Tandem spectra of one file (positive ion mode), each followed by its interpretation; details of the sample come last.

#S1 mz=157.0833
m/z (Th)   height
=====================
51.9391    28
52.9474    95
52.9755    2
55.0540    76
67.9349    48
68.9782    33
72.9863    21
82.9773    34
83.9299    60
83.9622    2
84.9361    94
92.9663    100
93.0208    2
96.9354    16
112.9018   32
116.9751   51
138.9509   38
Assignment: Not annotated.

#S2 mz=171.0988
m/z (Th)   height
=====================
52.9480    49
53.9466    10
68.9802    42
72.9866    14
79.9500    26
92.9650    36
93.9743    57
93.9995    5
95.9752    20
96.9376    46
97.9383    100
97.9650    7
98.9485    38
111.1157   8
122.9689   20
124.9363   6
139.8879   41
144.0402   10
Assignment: No annotation.

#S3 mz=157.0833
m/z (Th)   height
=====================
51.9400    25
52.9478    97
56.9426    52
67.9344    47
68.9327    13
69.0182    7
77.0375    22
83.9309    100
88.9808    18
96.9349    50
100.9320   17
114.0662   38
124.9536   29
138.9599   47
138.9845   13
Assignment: Not annotated.

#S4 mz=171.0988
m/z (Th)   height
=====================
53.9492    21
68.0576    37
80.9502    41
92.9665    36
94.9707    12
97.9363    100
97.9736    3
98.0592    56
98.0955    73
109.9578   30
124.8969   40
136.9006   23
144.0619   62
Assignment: Unknown.

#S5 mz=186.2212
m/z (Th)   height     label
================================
41.0401    2
53.0392    12
56.9641    6
57.0699    20         C4H9+ loss of C8H19N
69.9500    4
74.0967    47         C4H12N+ loss of C8H16
86.0963    3          C5H12N+ loss of C7H16
97.9665    11
113.9622   2
117.0156   2
118.0649   1
130.1588   58         C8H20N+ loss of C4H8
140.9140   5
141.9187   11
141.9658   1
143.0437   1
157.8893   5
186.2203   100        C12H28N+ precursor
Assignment: Composition C12H28N+; not identified further. Class: Organonitrogen compounds. Estimated probability 1.00.

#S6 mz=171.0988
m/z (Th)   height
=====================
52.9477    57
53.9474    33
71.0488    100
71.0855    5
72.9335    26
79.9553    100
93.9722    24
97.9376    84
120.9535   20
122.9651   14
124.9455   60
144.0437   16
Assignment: Unassigned.

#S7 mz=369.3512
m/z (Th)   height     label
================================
57.0699    35         C4H9+
71.0840    21
79.0550    21         C6H7+
83.0859    59         C6H11+
95.0852    44         C7H11+
109.1019   79         C8H13+
111.1177   24
121.0998   20
123.1169   71         C9H15+
135.1156   86         C10H15+
147.1163   100        C11H15+
161.1335   34
189.1638   20         C14H21+ loss of C13H24
197.0753   18
203.1811   20
215.1790   21         C16H23+ loss of C11H22
257.2257   25         C19H29+ loss of C8H16
369.3508   84         C27H45+ precursor
Assignment: Composition C27H45+; not identified further. Class: Steroids and steroid derivatives. Estimated probability 1.00.
Ranked candidates for C27H46O [M+H-H2O]+: 26% Cholesterol, CC(C)CCCC(C)C1CCC2C3CC=C4CC(O)CCC4(C)C3CCC12C; 6% 5alpha-cholest-7-en-3beta-ol, CC(C)CCCC(C)C1CCC2C3=CCC4CC(O)CCC4(C)C3CCC21C; 5% Cholest-14-en-3-ol, CC(C)CCCC(C)C1CC=C2C3CCC4CC(O)CCC4(C)C3CCC21C; 4% CC(C)CCCC(C)C1CCC2C3C(O)CC4=CCCCC4(C)C3CCC12C; 59% not listed

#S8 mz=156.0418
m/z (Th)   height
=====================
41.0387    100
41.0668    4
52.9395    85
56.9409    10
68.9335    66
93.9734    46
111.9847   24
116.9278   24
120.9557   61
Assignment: No annotation.

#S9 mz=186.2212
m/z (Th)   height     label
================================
41.0387    24         C3H5+ loss of C9H23N
43.0174    9
44.0496    4          C2H6N+ loss of C10H22
53.0019    3
56.9657    7
57.0699    52         C4H9+ loss of C8H19N
72.0798    7          C4H10N+ loss of C8H18
73.9421    4
74.0963    39         C4H12N+ loss of C8H16
84.0809    12
97.9706    4
100.9304   3
113.9588   4
130.1588   62         C8H20N+ loss of C4H8
140.1441   6
145.0305   10
157.8909   10
186.2210   100        C12H28N+ precursor
Assignment: Composition C12H28N+; not identified further. Class: Organonitrogen compounds. Estimated probability 1.00.

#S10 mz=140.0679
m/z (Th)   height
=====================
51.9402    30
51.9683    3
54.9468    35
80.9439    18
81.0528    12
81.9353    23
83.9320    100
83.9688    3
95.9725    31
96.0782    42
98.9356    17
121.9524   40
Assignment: Unassigned.

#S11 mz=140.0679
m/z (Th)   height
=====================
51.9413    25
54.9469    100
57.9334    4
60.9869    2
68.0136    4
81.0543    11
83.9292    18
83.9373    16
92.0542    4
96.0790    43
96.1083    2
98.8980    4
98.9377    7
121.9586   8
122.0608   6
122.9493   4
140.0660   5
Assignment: No annotation.

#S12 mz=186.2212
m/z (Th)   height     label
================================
41.0389    21         C3H5+ loss of C9H23N
52.9476    4
57.0704    38         C4H9+ loss of C8H19N
74.0968    47         C4H12N+ loss of C8H16
84.9572    4
101.0624   1
117.9324   1
130.1593   70         C8H20N+ loss of C4H8
130.9104   6
140.1439   7
141.1632   2
167.8818   5
186.2198   100        C12H28N+ precursor
Assignment: Composition C12H28N+; not identified further. Class: Organonitrogen compounds. Estimated probability 1.00.

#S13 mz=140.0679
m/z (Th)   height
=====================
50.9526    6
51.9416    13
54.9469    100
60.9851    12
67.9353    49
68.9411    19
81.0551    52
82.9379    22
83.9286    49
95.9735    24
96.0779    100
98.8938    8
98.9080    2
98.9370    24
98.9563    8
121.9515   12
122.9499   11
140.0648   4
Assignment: No confident match or formula.

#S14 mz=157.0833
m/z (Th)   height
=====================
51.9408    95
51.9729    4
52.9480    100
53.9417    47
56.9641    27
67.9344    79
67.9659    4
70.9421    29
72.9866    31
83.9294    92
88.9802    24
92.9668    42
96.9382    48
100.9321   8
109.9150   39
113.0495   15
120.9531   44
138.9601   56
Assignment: Unassigned.

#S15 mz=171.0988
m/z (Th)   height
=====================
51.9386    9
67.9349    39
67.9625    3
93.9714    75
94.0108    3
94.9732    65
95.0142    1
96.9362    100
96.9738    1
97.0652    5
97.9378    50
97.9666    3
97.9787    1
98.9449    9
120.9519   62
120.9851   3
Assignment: No confident match or formula.

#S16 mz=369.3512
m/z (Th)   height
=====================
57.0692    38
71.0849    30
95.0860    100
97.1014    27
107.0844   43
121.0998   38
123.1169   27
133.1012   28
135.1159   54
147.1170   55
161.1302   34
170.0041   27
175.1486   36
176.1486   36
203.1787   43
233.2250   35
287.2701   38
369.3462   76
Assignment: No annotation.

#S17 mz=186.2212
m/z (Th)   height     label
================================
41.0382    6          C3H5+ loss of C9H23N
55.0546    12         C4H7+ loss of C8H21N
57.0702    87         C4H9+ loss of C8H19N
59.9304    9
68.9640    3
68.9797    9
74.0966    15         C4H12N+ loss of C8H16
110.9018   2
128.1431   7          C8H18N+ loss of C4H10
130.1584   62         C8H20N+ loss of C4H8
138.9594   5
140.9100   10
141.0005   2
186.2209   100        C12H28N+ precursor
Assignment: Composition C12H28N+; not identified further. Class: Organonitrogen compounds. Estimated probability 1.00.

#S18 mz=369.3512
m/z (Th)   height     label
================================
57.0696    30         C4H9+
69.0695    35         C5H9+
81.0697    77         C6H9+
83.0836    43
105.0672   25
109.1007   40         C8H13+
123.1164   30         C9H15+
133.1010   29         C10H13+
147.1161   48         C11H15+
151.1489   34
161.1322   64         C12H17+
189.1668   40
207.2093   24         C15H27+ loss of C12H18
243.2101   30         C18H27+ loss of C9H18
257.2269   30         C19H29+ loss of C8H16
273.2572   33         C20H33+ loss of C7H12
287.2712   30
369.3505   100        C27H45+ precursor
Assignment: Composition C27H45+; not identified further. Class: Steroids and steroid derivatives. Estimated probability 1.00.

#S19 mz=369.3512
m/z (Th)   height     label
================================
43.0558    24
57.0699    29         C4H9+
81.0699    24         C6H9+
83.0852    52         C6H11+
93.0694    24         C7H9+
95.0859    33         C7H11+
105.0697   38         C8H9+
109.1010   50         C8H13+
121.1008   26         C9H13+
123.1182   26
135.1179   61
147.1155   75         C11H15+
161.1333   45
175.1496   35
189.1630   34         C14H21+ loss of C13H24
215.1727   29
273.2528   28
369.3493   100        C27H45+ precursor
Assignment: Composition C27H45+; not identified further. Class: Steroids and steroid derivatives. Estimated probability 0.98.
Ranked candidates: 30% Cholesterol, CC(C)CCCC(C)C1CCC2C3CC=C4CC(O)CCC4(C)C3CCC12C as [M+H-H2O]+; 13% CC(C)CCCC(C)C1CCC2C3C=CC4=CCCCC4(C)C3CCC12C as [M+H]+; 11% 9,10-seco-5,7,10(19)-cholestatriene, C=C1CCCCC1=CC=C1CCCC2(C)C1CCC2C(C)CCCC(C)C as [M+H]+; 8% Cholesta-3,5-diene, CC(C)CCCC(C)C1CCC2C3CC=C4C=CCCC4(C)C3CCC12C as [M+H]+; 38% not listed

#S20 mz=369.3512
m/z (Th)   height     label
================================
71.0857    49         C5H11+
81.0702    42         C6H9+
95.0869    58
107.0853   45         C8H11+
109.1013   100        C8H13+
121.0976   21
135.1173   53         C10H15+
147.1164   90         C11H15+
149.1313   21         C11H17+
161.1306   58
175.1477   26         C13H19+ loss of C14H26
194.1991   20
217.1962   21
227.1768   21
229.1947   28         C17H25+ loss of C10H20
257.2251   29         C19H29+ loss of C8H16
287.2650   22
369.3494   82         C27H45+ precursor
Assignment: Composition C27H45+; not identified further. Class: Steroids and steroid derivatives. Estimated probability 1.00.
Ranked candidates for C27H46O [M+H-H2O]+: 22% 5alpha-cholest-7-en-3beta-ol, CC(C)CCCC(C)C1CCC2C3=CCC4CC(O)CCC4(C)C3CCC21C; 14% Cholesterol, CC(C)CCCC(C)C1CCC2C3CC=C4CC(O)CCC4(C)C3CCC12C; 8% CC(C)CCCC(C)C1CCC2C3CC(O)C4=CCCCC4(C)C3CCC12C; 4% Allocholesterol, CC(C)CCCC(C)C1CCC2C3CCC4=CC(O)CCC4(C)C3CCC12C; 52% not listed

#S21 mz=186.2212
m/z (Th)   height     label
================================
41.0396    12
54.9453    3
56.9654    19
57.0697    23         C4H9+ loss of C8H19N
68.9657    7
72.0804    5          C4H10N+ loss of C8H18
72.9382    10
74.0968    15         C4H12N+ loss of C8H16
80.9451    2
82.9822    4
84.0808    8
86.0965    3          C5H12N+ loss of C7H16
96.9368    10
101.0254   2
125.8678   3
128.1431   6          C8H18N+ loss of C4H10
130.1588   55         C8H20N+ loss of C4H8
186.2207   100        C12H28N+ precursor
Assignment: Composition C12H28N+; not identified further. Class: Organonitrogen compounds. Estimated probability 1.00.

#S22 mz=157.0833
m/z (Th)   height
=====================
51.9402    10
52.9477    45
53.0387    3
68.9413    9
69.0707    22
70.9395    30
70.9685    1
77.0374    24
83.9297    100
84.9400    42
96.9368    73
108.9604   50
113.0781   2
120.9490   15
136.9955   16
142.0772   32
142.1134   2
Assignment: Unassigned.

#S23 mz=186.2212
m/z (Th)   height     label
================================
41.0390    11         C3H5+ loss of C9H23N
42.0344    14
57.0699    76         C4H9+ loss of C8H19N
70.9545    1
72.0800    5          C4H10N+ loss of C8H18
73.0981    3
74.0970    38         C4H12N+ loss of C8H16
101.0234   16
113.9645   11
126.1297   8
127.8863   8
128.9650   4
130.1588   39         C8H20N+ loss of C4H8
140.9110   11
167.8568   4
186.2210   100        C12H28N+ precursor
Assignment: Composition C12H28N+; not identified further. Class: Organonitrogen compounds. Estimated probability 1.00.

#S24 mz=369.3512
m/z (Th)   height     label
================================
57.0700    26         C4H9+
81.0699    27         C6H9+
83.0849    27         C6H11+
93.0691    31         C7H9+
95.0863    33         C7H11+
109.1000   61         C8H13+
133.0982   22
135.1164   48         C10H15+
147.1163   54         C11H15+
149.1328   46         C11H17+
150.1331   23
163.1478   33         C12H19+
175.1469   30         C13H19+ loss of C14H26
189.1642   47         C14H21+ loss of C13H24
193.1948   24         C14H25+ loss of C13H20
205.1953   31         C15H25+ loss of C12H20
229.1884   45
369.3492   100        C27H45+ precursor
Assignment: Composition C27H45+; not identified further. Class: Steroids and steroid derivatives. Estimated probability 0.98.
Ranked candidates: 26% Cholesterol, CC(C)CCCC(C)C1CCC2C3CC=C4CC(O)CCC4(C)C3CCC12C as [M+H-H2O]+; 6% Cholest-14-en-3-ol, CC(C)CCCC(C)C1CC=C2C3CCC4CC(O)CCC4(C)C3CCC21C as [M+H-H2O]+; 5% Cholesta-3,5-diene, CC(C)CCCC(C)C1CCC2C3CC=C4C=CCCC4(C)C3CCC12C as [M+H]+; 4% 5alpha-cholest-7-en-3beta-ol, CC(C)CCCC(C)C1CCC2C3=CCC4CC(O)CCC4(C)C3CCC21C as [M+H-H2O]+; 59% not listed

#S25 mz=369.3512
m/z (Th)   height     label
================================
57.0694    62         C4H9+
69.0698    48         C5H9+
81.0711    39
83.0857    37         C6H11+
97.1013    65         C7H13+
98.0841    29
109.1006   69         C8H13+
123.1168   76         C9H15+
135.1169   56         C10H15+
137.1317   30         C10H17+
147.1168   79         C11H15+
149.1321   63         C11H17+
161.1292   73
173.1279   28
175.1454   54
229.1895   37
259.2439   43
369.3499   100        C27H45+ precursor
Assignment: Composition C27H45+; not identified further. Class: Steroids and steroid derivatives. Estimated probability 0.99.
Ranked candidates: 22% Cholesterol, CC(C)CCCC(C)C1CCC2C3CC=C4CC(O)CCC4(C)C3CCC12C as [M+H-H2O]+; 11% CC(C)CCCC(C)C1CCC2C3C=CC4=CCCCC4(C)C3CCC12C as [M+H]+; 9% 5alpha-cholest-7-en-3beta-ol, CC(C)CCCC(C)C1CCC2C3=CCC4CC(O)CCC4(C)C3CCC21C as [M+H-H2O]+; 3% CC(C)CCCC(C)C1CCC2(C)C1CCC1C2CC=C2CC(O)CCC21C as [M+H-H2O]+; 55% not listed

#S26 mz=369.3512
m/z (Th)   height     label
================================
71.0858    39         C5H11+
81.0701    38         C6H9+
83.0861    24         C6H11+
95.0859    61         C7H11+
97.1005    52         C7H13+
105.0711   27
107.0850   22         C8H11+
109.1016   46         C8H13+
125.1332   21
133.1027   19
135.1164   59         C10H15+
147.1136   46
149.1296   42
161.1322   55         C12H17+
193.1936   19         C14H25+ loss of C13H20
215.1712   19
297.8413   18
369.3496   100        C27H45+ precursor
Assignment: Composition C27H45+; not identified further. Class: Steroids and steroid derivatives. Estimated probability 0.99.
Ranked candidates: 22% Cholesterol, CC(C)CCCC(C)C1CCC2C3CC=C4CC(O)CCC4(C)C3CCC12C as [M+H-H2O]+; 9% 5alpha-cholest-7-en-3beta-ol, CC(C)CCCC(C)C1CCC2C3=CCC4CC(O)CCC4(C)C3CCC21C as [M+H-H2O]+; 5% CC(C)=CCCC(C)C1CCC2C3CC=C4CCCCC4(C)C3CCC12C as [M+H]+; 5% Cholesta-3,5-diene, CC(C)CCCC(C)C1CCC2C3CC=C4C=CCCC4(C)C3CCC12C as [M+H]+; 59% not listed

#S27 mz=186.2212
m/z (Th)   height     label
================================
41.0387    16         C3H5+ loss of C9H23N
44.0498    5          C2H6N+ loss of C10H22
56.9653    7
57.0700    44         C4H9+ loss of C8H19N
72.9359    3
81.0704    15
82.9545    5
84.9616    8
86.0964    10         C5H12N+ loss of C7H16
96.9595    3
97.9703    10
125.9603   2
126.0858   3
128.1445   20
130.1591   34         C8H20N+ loss of C4H8
140.9152   12
163.0243   2
186.2202   100        C12H28N+ precursor
Assignment: Composition C12H28N+; not identified further. Class: Organonitrogen compounds. Estimated probability 0.99.

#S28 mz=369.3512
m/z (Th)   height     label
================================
81.0705    28         C6H9+
83.0850    46         C6H11+
95.0849    37         C7H11+
109.1004   33         C8H13+
121.1000   18         C9H13+
123.1143   21
135.1165   44         C10H15+
147.1164   100        C11H15+
161.1323   36         C12H17+
163.1465   16
175.1492   19
189.1604   22
203.1755   14
243.2105   23         C18H27+ loss of C9H18
247.2401   16
257.2247   33         C19H29+ loss of C8H16
287.2692   35
369.3489   99         C27H45+ precursor
Assignment: Composition C27H45+; not identified further. Class: Steroids and steroid derivatives. Estimated probability 1.00.
Ranked candidates: 19% Cholesterol, CC(C)CCCC(C)C1CCC2C3CC=C4CC(O)CCC4(C)C3CCC12C as [M+H-H2O]+; 10% 5alpha-cholest-7-en-3beta-ol, CC(C)CCCC(C)C1CCC2C3=CCC4CC(O)CCC4(C)C3CCC21C as [M+H-H2O]+; 6% 9,10-seco-5,7,10(19)-cholestatriene, C=C1CCCCC1=CC=C1CCCC2(C)C1CCC2C(C)CCCC(C)C as [M+H]+; 5% CC(C)=CCCC(C)C1CCC2C3CC=C4CCCCC4(C)C3CCC12C as [M+H]+; 4% C=C(CCCC(C)C)C1CCC2C3CC=C4CCCCC4(C)C3CCC12C as [M+H]+; 56% not listed

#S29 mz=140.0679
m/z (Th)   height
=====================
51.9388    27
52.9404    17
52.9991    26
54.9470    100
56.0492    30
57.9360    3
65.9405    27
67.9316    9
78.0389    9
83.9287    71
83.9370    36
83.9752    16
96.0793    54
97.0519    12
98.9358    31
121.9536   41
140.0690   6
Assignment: Unknown.

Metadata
Species: Homo sapiens
Mass spectrometer: 6545 Q-TOF LC/MS
Study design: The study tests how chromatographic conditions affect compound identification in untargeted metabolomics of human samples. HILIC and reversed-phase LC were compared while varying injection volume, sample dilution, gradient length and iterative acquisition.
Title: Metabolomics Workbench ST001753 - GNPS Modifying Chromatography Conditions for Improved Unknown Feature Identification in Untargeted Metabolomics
